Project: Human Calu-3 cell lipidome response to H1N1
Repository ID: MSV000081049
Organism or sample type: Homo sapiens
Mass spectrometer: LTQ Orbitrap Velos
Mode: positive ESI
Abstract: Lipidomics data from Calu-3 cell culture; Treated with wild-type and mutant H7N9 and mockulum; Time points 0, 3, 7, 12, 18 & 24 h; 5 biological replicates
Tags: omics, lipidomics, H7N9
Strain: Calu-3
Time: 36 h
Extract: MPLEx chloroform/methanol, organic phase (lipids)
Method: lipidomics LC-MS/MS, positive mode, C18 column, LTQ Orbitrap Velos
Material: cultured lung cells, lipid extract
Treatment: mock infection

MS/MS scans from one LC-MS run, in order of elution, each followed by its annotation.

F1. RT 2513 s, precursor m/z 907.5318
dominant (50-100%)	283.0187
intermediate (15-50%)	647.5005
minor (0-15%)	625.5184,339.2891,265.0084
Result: Likely formula C47H81O13P ([M+Na]+, ion C47H81NaO13P+). Likely class: Glycerophospholipids.

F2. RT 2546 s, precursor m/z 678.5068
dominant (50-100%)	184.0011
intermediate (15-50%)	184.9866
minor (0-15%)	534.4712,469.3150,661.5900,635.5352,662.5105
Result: The ion is C36H73NO8P+. Likely class: Glycerophospholipids.

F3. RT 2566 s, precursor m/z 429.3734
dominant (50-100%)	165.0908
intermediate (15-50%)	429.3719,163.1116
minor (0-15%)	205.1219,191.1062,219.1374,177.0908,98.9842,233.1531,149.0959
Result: The ion is C29H49O2+. Likely class: Prenol lipids.
